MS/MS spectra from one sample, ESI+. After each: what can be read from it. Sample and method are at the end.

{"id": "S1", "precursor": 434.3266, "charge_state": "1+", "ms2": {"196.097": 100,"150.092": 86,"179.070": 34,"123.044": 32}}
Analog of Phe-C16:0 (CCCCCCCCCCCCCCCC(=O)NC(Cc1ccccc1)C(=O)O); mass difference +30.0106, +CH2O. Ion C26H44NO4+, neutral C26H43NO4. The scaffold is a hypothesis. Retention time: 5.2 min.
Peak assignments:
m/z 150.092 C9H12NO+
m/z 179.070 C10H11O3+
m/z 196.097 C10H14NO3+

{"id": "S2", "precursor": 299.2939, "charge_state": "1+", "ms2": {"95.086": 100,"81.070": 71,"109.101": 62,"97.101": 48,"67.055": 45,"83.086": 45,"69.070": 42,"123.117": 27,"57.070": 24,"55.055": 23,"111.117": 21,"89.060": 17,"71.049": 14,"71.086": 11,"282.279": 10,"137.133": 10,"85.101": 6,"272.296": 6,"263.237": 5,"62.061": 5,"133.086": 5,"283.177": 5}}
C19H39O2+; most likely C19H38O2 as [M+H]+. No structure assigned. Retention time: 5.2 min.
Possible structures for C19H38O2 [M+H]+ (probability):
nonadec-10-ene-1,2-diol, CCCCCCCCC=CCCCCCCCC(O)CO, p=7%
10-hydroxynonadecan-2-one, CCCCCCCCCC(O)CCCCCCCC(C)=O, p=5%
not listed, p=88%
Peak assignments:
m/z 55.055 C4H7+
m/z 57.070 C4H9+
m/z 67.055 C5H7+
m/z 69.070 C5H9+
m/z 71.049 C4H7O+
m/z 71.086 C5H11+
m/z 81.070 C6H9+
m/z 83.086 C6H11+
m/z 85.101 C6H13+
m/z 95.086 C7H11+
m/z 97.101 C7H13+
m/z 109.101 C8H13+
m/z 111.117 C8H15+
m/z 123.117 C9H15+
m/z 137.133 C10H17+

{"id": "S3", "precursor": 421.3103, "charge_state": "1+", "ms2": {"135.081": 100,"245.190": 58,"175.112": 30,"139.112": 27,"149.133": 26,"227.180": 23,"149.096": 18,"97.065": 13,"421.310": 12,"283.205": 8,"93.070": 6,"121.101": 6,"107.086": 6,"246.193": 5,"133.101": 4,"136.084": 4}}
Tentative composition C29H41O2+. Retention time: 5.2 min.
Peak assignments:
m/z 93.070 C7H9+
m/z 97.065 C6H9O+
m/z 107.086 C8H11+
m/z 121.101 C9H13+
m/z 133.101 C10H13+
m/z 135.081 C9H11O+
m/z 139.112 C9H15O+
m/z 149.096 C10H13O+
m/z 149.133 C11H17+
m/z 175.112 C12H15O+
m/z 227.180 C17H23+
m/z 245.190 C17H25O+
m/z 283.205 C20H27O+
m/z 421.310 C29H41O2+ (precursor)

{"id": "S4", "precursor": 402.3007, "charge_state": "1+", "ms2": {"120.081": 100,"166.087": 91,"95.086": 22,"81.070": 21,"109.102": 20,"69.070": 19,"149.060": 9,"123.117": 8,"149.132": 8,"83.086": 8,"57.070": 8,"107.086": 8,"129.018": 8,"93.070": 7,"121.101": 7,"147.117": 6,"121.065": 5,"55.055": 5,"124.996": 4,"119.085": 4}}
Composition C25H40NO3+; not identified further. Retention time: 5.3 min.
Peak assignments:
m/z 55.055 C4H7+
m/z 57.070 C4H9+
m/z 69.070 C5H9+
m/z 81.070 C6H9+
m/z 83.086 C6H11+
m/z 93.070 C7H9+
m/z 95.086 C7H11+
m/z 107.086 C8H11+
m/z 109.102 C8H13+
m/z 119.085 C9H11+
m/z 120.081 C8H10N+
m/z 121.065 C8H9O+
m/z 121.101 C9H13+
m/z 123.117 C9H15+
m/z 147.117 C11H15+
m/z 149.060 C9H9O2+
m/z 149.132 C11H17+
m/z 166.087 C9H12NO2+

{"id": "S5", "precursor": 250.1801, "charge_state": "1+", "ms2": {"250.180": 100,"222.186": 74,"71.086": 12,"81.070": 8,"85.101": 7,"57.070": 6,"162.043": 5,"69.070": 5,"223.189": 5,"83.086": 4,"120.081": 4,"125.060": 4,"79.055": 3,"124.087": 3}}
C15H24NO2+; most likely C15H23NO2 as [M+H]+. No structure assigned. Retention time: 5.3 min.
Possible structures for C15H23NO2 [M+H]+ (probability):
5-nonylpyridine-2-carboxylic acid, CCCCCCCCCc1ccc(C(=O)O)nc1, p=18%
not listed, p=82%
Peak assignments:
m/z 57.070 C4H9+
m/z 69.070 C5H9+
m/z 71.086 C5H11+
m/z 79.055 C6H7+
m/z 81.070 C6H9+
m/z 83.086 C6H11+
m/z 85.101 C6H13+
m/z 120.081 C8H10N+
m/z 125.060 C7H9O2+
m/z 222.186 C14H24NO+
m/z 250.180 C15H24NO2+ (precursor)

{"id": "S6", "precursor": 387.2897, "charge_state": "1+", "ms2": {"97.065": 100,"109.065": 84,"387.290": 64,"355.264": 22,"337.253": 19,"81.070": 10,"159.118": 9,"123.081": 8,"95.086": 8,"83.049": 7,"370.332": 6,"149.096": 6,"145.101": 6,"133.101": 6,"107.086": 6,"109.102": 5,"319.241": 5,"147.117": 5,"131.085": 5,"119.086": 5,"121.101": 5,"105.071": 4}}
C25H39O3+; most likely C25H38O3 as [M+H]+. No structure assigned. Retention time: 5.3 min.
Possible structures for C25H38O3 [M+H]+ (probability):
COC(=O)CCC(C)C1CCC2C3CCC4=CC(=O)CCC4(C)C3CCC12C, p=13%
CC(CCC(=O)O)C1CCC2C1(C)CCC1C3(C)CCC(=O)C=C3CCC12C, p=4%
not listed, p=83%
Peak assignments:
m/z 81.070 C6H9+
m/z 83.049 C5H7O+
m/z 95.086 C7H11+
m/z 97.065 C6H9O+
m/z 105.071 C8H9+
m/z 107.086 C8H11+
m/z 109.065 C7H9O+
m/z 109.102 C8H13+
m/z 119.086 C9H11+
m/z 121.101 C9H13+
m/z 123.081 C8H11O+
m/z 131.085 C10H11+
m/z 133.101 C10H13+
m/z 145.101 C11H13+
m/z 147.117 C11H15+
m/z 149.096 C10H13O+
m/z 159.118 C12H15+
m/z 319.241 C24H31+
m/z 337.253 C24H33O+
m/z 355.264 C24H35O2+
m/z 387.290 C25H39O3+ (precursor)

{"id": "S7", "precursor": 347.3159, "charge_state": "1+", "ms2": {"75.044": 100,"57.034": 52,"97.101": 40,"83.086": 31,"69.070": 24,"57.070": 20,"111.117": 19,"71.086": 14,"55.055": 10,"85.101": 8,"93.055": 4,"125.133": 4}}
C20H43O4+; most likely C20H42O4 as [M+H]+. No structure assigned. Retention time: 5.3 min.
Possible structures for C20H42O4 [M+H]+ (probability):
3-(2-hydroxyheptadecoxy)propane-1,2-diol, CCCCCCCCCCCCCCCC(O)COCC(O)CO, p=5%
1-O-(2R-methoxy-hexadecyl)-glycerol, CCCCCCCCCCCCCCC(COCC(O)CO)OC, p=5%
not listed, p=90%
Peak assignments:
m/z 55.055 C4H7+
m/z 57.034 C3H5O+
m/z 57.070 C4H9+
m/z 69.070 C5H9+
m/z 71.086 C5H11+
m/z 75.044 C3H7O2+
m/z 83.086 C6H11+
m/z 85.101 C6H13+
m/z 93.055 C3H9O3+
m/z 97.101 C7H13+
m/z 111.117 C8H15+
m/z 125.133 C9H17+

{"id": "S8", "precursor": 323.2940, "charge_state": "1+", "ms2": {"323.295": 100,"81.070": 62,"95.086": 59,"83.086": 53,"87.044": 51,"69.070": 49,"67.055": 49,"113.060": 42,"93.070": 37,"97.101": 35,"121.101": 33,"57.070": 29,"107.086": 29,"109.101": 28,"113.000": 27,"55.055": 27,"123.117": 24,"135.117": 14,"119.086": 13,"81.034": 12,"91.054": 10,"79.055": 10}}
Composition C21H39O2+; not identified further. Retention time: 5.4 min.
Peak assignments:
m/z 55.055 C4H7+
m/z 57.070 C4H9+
m/z 67.055 C5H7+
m/z 69.070 C5H9+
m/z 79.055 C6H7+
m/z 81.034 C5H5O+
m/z 81.070 C6H9+
m/z 83.086 C6H11+
m/z 87.044 C4H7O2+
m/z 91.054 C7H7+
m/z 93.070 C7H9+
m/z 95.086 C7H11+
m/z 97.101 C7H13+
m/z 107.086 C8H11+
m/z 109.101 C8H13+
m/z 113.060 C6H9O2+
m/z 119.086 C9H11+
m/z 121.101 C9H13+
m/z 123.117 C9H15+
m/z 135.117 C10H15+
m/z 323.295 C21H39O2+ (precursor)

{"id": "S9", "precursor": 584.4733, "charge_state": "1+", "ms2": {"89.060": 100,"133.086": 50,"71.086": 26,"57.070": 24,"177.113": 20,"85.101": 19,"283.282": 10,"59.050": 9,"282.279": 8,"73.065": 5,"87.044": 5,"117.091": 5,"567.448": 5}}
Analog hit: Polidocanol | CCCCCCCCCCCCOCCOCCOCCOCCOCCOCCOCCOCCOCCO | [M+NH4]+ | delta -15.9949 | -O. Ion C30H66NO9+, neutral C30H62O9. Likely change: one oxygen fewer (a deoxy form). Treat the relationship as a lead only. Retention time: 5.4 min.
Peak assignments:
m/z 57.070 C4H9+
m/z 71.086 C5H11+
m/z 73.065 C4H9O+
m/z 85.101 C6H13+
m/z 87.044 C4H7O2+
m/z 89.060 C4H9O2+
m/z 117.091 C6H13O2+
m/z 133.086 C6H13O3+
m/z 177.113 C8H17O4+
m/z 567.448 C30H63O9+

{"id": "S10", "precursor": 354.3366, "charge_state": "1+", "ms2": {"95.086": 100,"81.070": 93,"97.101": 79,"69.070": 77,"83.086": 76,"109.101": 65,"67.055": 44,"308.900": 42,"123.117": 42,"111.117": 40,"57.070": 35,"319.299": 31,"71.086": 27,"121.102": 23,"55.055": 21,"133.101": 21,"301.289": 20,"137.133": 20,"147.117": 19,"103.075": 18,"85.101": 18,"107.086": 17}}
Composition C22H44NO2+; not identified further. Retention time: 5.5 min.
Peak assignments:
m/z 55.055 C4H7+
m/z 57.070 C4H9+
m/z 67.055 C5H7+
m/z 69.070 C5H9+
m/z 71.086 C5H11+
m/z 81.070 C6H9+
m/z 83.086 C6H11+
m/z 85.101 C6H13+
m/z 95.086 C7H11+
m/z 97.101 C7H13+
m/z 103.075 C5H11O2+
m/z 107.086 C8H11+
m/z 109.101 C8H13+
m/z 111.117 C8H15+
m/z 121.102 C9H13+
m/z 123.117 C9H15+
m/z 133.101 C10H13+
m/z 137.133 C10H17+
m/z 147.117 C11H15+
m/z 301.289 C22H37+
m/z 319.299 C22H39O+

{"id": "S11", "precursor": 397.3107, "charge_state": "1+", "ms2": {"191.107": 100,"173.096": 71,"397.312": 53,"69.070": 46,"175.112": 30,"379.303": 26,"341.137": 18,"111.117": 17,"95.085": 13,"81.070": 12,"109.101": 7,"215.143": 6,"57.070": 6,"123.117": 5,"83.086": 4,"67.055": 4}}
Composition C27H41O2+; not identified further. Class: Steroids and steroid derivatives. Retention time: 5.5 min.
Peak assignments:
m/z 57.070 C4H9+
m/z 67.055 C5H7+
m/z 69.070 C5H9+
m/z 81.070 C6H9+
m/z 83.086 C6H11+
m/z 95.085 C7H11+
m/z 109.101 C8H13+
m/z 111.117 C8H15+
m/z 123.117 C9H15+
m/z 173.096 C12H13O+
m/z 175.112 C12H15O+
m/z 191.107 C12H15O2+
m/z 215.143 C15H19O+
m/z 397.312 C27H41O2+ (precursor)

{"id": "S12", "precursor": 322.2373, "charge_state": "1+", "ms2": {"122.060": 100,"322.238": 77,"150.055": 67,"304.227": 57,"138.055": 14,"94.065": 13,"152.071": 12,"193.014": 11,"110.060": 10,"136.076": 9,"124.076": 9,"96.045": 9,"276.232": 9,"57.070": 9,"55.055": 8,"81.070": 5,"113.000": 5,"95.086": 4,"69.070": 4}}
Composition C19H32NO3+; not identified further. Retention time: 5.6 min.
Peak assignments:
m/z 55.055 C4H7+
m/z 57.070 C4H9+
m/z 69.070 C5H9+
m/z 81.070 C6H9+
m/z 94.065 C6H8N+
m/z 95.086 C7H11+
m/z 96.045 C5H6NO+
m/z 110.060 C6H8NO+
m/z 122.060 C7H8NO+
m/z 124.076 C7H10NO+
m/z 136.076 C8H10NO+
m/z 138.055 C7H8NO2+
m/z 150.055 C8H8NO2+
m/z 152.071 C8H10NO2+
m/z 276.232 C18H30NO+
m/z 304.227 C19H30NO2+
m/z 322.238 C19H32NO3+ (precursor)

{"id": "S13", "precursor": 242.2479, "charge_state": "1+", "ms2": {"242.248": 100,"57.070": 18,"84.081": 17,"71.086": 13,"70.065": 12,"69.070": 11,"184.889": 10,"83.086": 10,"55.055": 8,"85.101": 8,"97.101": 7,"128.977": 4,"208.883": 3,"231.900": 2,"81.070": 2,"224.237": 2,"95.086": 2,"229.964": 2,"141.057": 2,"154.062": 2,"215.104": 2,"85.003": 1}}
C15H32NO+; most likely C15H31NO as [M+H]+. No structure assigned. Retention time: 5.6 min.
Peak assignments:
m/z 55.055 C4H7+
m/z 57.070 C4H9+
m/z 69.070 C5H9+
m/z 70.065 C4H8N+
m/z 71.086 C5H11+
m/z 81.070 C6H9+
m/z 83.086 C6H11+
m/z 84.081 C5H10N+
m/z 85.101 C6H13+
m/z 95.086 C7H11+
m/z 97.101 C7H13+
m/z 224.237 C15H30N+
m/z 242.248 C15H32NO+ (precursor)

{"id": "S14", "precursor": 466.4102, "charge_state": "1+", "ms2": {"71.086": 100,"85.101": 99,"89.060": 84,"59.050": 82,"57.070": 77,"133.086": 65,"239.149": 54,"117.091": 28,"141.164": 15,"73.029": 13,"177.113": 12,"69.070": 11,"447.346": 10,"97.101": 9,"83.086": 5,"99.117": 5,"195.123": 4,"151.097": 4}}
C25H56NO6+; most likely C25H52O6 as [M+NH4]+. No structure assigned. Class: Organooxygen compounds. Retention time: 5.6 min.
Possible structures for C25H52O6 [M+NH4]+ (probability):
CCCCCCCCCCOC(C)COC(C)COC(C)COC(C)COC(C)CO, p=17%
CCCCCCCCCCOCC(C)OCC(C)OCC(C)OCC(C)OCC(C)O (in silico), p=16%
not listed, p=67%
Peak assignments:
m/z 57.070 C4H9+
m/z 59.050 C3H7O+
m/z 69.070 C5H9+
m/z 71.086 C5H11+
m/z 73.029 C3H5O2+
m/z 83.086 C6H11+
m/z 85.101 C6H13+
m/z 97.101 C7H13+
m/z 99.117 C7H15+
m/z 117.091 C6H13O2+
m/z 141.164 C10H21+
m/z 151.097 C6H15O4+
m/z 195.123 C8H19O5+
m/z 239.149 C10H23O6+

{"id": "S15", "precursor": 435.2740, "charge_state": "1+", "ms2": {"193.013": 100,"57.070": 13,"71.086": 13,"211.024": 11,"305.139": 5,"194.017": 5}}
Level 4: C25H38O6 | [M+H]+. Retention time: 5.7 min.
Peak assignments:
m/z 57.070 C4H9+
m/z 71.086 C5H11+
m/z 193.013 C9H5O5+
m/z 211.024 C9H7O6+
m/z 305.139 C17H21O5+

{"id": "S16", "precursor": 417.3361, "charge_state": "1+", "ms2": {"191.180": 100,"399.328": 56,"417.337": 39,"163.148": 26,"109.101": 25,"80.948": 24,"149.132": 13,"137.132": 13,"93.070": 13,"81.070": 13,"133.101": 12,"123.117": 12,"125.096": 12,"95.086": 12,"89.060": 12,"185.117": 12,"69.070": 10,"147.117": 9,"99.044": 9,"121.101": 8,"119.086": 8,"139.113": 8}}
Composition C27H45O3+; not identified further. Retention time: 5.7 min.
Peak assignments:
m/z 69.070 C5H9+
m/z 81.070 C6H9+
m/z 93.070 C7H9+
m/z 95.086 C7H11+
m/z 99.044 C5H7O2+
m/z 109.101 C8H13+
m/z 119.086 C9H11+
m/z 121.101 C9H13+
m/z 123.117 C9H15+
m/z 125.096 C8H13O+
m/z 133.101 C10H13+
m/z 137.132 C10H17+
m/z 139.113 C9H15O+
m/z 147.117 C11H15+
m/z 149.132 C11H17+
m/z 163.148 C12H19+
m/z 185.117 C10H17O3+
m/z 191.180 C14H23+
m/z 399.328 C27H43O2+
m/z 417.337 C27H45O3+ (precursor)

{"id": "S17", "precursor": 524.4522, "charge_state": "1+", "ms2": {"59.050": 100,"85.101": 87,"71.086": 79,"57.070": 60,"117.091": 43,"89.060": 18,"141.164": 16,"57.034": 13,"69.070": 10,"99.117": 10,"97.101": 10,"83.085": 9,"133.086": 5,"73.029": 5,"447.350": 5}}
C28H62NO7+; most likely C28H58O7 as [M+NH4]+. No structure assigned. Retention time: 5.8 min.
Possible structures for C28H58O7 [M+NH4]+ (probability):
CCCCCCCCCCCCOCC(C)OCC(C)OCC(C)OCC(C)OCCOCCO, p=12%
CCCCCCCCCCOCC(C)OCC(C)OCC(C)OCC(C)OCC(C)OCC(C)O (in silico), p=9%
not listed, p=79%
Peak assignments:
m/z 57.034 C3H5O+
m/z 57.070 C4H9+
m/z 59.050 C3H7O+
m/z 69.070 C5H9+
m/z 71.086 C5H11+
m/z 73.029 C3H5O2+
m/z 83.085 C6H11+
m/z 85.101 C6H13+
m/z 97.101 C7H13+
m/z 99.117 C7H15+
m/z 117.091 C6H13O2+
m/z 141.164 C10H21+

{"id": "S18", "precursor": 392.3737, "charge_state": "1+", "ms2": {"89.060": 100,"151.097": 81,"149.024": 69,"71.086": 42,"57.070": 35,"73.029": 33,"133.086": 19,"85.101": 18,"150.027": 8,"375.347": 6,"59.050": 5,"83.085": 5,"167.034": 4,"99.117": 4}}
C22H50NO4+; most likely C22H46O4 as [M+NH4]+. No structure assigned. Retention time: 5.9 min.
Possible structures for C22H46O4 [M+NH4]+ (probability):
2-[2-(2-hexadecoxyethoxy)ethoxy]ethanol, CCCCCCCCCCCCCCCCOCCOCCOCCO, p=32%
2-[2-[2-(2-hexyldecoxy)ethoxy]ethoxy]ethanol, CCCCCCCCC(CCCCCC)COCCOCCOCCO, p=4%
CC(C)CCCCCCCCCCCCCOCCOCCOCCO (in silico), p=3%
not listed, p=61%
Peak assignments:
m/z 57.070 C4H9+
m/z 59.050 C3H7O+
m/z 71.086 C5H11+
m/z 73.029 C3H5O2+
m/z 83.085 C6H11+
m/z 85.101 C6H13+
m/z 99.117 C7H15+
m/z 151.097 C6H15O4+
m/z 375.347 C22H47O4+

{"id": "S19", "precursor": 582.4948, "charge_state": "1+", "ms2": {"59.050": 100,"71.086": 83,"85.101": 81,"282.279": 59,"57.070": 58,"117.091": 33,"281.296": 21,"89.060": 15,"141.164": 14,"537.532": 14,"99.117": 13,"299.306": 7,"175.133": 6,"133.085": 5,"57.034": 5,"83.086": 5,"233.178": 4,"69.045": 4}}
Composition C31H68NO8+; not identified further. Retention time: 5.9 min.
Peak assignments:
m/z 57.034 C3H5O+
m/z 57.070 C4H9+
m/z 59.050 C3H7O+
m/z 71.086 C5H11+
m/z 83.086 C6H11+
m/z 85.101 C6H13+
m/z 99.117 C7H15+
m/z 117.091 C6H13O2+
m/z 141.164 C10H21+
m/z 175.133 C9H19O3+
m/z 282.279 C18H36NO+

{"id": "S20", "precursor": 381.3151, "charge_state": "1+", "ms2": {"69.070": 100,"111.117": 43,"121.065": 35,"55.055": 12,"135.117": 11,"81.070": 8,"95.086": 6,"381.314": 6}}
Composition C27H41O+; not identified further. Retention time: 6.3 min.
Peak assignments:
m/z 55.055 C4H7+
m/z 69.070 C5H9+
m/z 81.070 C6H9+
m/z 95.086 C7H11+
m/z 111.117 C8H15+
m/z 121.065 C8H9O+
m/z 135.117 C10H15+
m/z 381.314 C27H41O+ (precursor)

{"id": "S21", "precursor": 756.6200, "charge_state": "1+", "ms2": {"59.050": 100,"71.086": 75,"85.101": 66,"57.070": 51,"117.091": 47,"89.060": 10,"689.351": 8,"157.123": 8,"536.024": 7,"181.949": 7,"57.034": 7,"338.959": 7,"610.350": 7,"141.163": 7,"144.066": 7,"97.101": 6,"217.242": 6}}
C40H86NO11+; most likely C40H82O11 as [M+NH4]+. No structure assigned. Retention time: 6.3 min.
Possible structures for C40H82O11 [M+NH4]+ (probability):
CCCCCCCCCCOCC(C)OCC(C)OCC(C)OCC(C)OCC(C)OCC(C)OCC(C)OCC(C)OCC(C)OCC(C)O (in silico), p=15%
CCCCCCCCCCOC(C)COC(C)COC(C)COC(C)COC(C)COC(C)COC(C)COC(C)COC(C)COC(C)CO, p=11%
CCCCCCCCCCCCCCOCC(C)OCC(C)OCC(C)OCC(C)OCC(C)OCC(C)OCCOCCOCCOCCO, p=4%
not listed, p=70%
Peak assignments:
m/z 57.034 C3H5O+
m/z 57.070 C4H9+
m/z 59.050 C3H7O+
m/z 71.086 C5H11+
m/z 85.101 C6H13+
m/z 97.101 C7H13+
m/z 117.091 C6H13O2+
m/z 141.163 C10H21+
m/z 157.123 C9H17O2+

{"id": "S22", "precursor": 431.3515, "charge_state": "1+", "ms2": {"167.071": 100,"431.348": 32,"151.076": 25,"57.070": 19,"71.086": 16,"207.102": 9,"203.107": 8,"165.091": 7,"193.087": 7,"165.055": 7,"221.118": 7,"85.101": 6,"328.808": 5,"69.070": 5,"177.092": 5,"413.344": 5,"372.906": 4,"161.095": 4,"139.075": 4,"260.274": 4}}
Composition C28H47O3+; not identified further. Retention time: 6.6 min.
Peak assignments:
m/z 57.070 C4H9+
m/z 69.070 C5H9+
m/z 71.086 C5H11+
m/z 85.101 C6H13+
m/z 139.075 C8H11O2+
m/z 151.076 C9H11O2+
m/z 165.055 C9H9O3+
m/z 165.091 C10H13O2+
m/z 167.071 C9H11O3+
m/z 193.087 C11H13O3+
m/z 203.107 C13H15O2+
m/z 207.102 C12H15O3+
m/z 221.118 C13H17O3+
m/z 413.344 C28H45O2+
m/z 431.348 C28H47O3+ (precursor)

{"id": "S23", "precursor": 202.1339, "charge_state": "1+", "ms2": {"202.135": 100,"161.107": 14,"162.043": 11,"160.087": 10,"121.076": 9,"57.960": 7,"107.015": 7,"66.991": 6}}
Composition C12H16N3+; not identified further. Retention time: 7.8 min.
Peak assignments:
m/z 121.076 C7H9N2+
m/z 160.087 C9H10N3+
m/z 161.107 C10H13N2+
m/z 202.135 C12H16N3+ (precursor)

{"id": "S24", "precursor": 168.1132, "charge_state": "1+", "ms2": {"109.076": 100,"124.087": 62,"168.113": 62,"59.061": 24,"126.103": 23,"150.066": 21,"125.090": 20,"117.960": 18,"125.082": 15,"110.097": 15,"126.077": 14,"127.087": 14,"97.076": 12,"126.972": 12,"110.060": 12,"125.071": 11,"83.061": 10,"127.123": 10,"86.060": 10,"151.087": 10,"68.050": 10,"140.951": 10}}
C8H14N3O+; most likely C8H13N3O as [M+H]+. No structure assigned. Retention time: 8.2 min.
Peak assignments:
m/z 59.061 C2H7N2+
m/z 68.050 C4H6N+
m/z 83.061 C4H7N2+
m/z 86.060 C4H8NO+
m/z 97.076 C5H9N2+
m/z 109.076 C6H9N2+
m/z 110.060 C6H8NO+
m/z 110.097 C7H12N+
m/z 124.087 C6H10N3+
m/z 125.071 C6H9N2O+
m/z 126.103 C6H12N3+
m/z 127.087 C6H11N2O+
m/z 151.087 C8H11N2O+
m/z 168.113 C8H14N3O+ (precursor)

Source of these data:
Source given for the study: environmental samples
Instrument: Q Exactive
Preparation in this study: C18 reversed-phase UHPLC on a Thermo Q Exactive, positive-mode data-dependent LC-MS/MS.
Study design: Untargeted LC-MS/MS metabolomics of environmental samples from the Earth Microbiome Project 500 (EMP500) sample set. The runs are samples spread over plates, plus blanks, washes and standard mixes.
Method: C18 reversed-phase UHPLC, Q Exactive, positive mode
Title: EMP 500 Metabolomics
Repository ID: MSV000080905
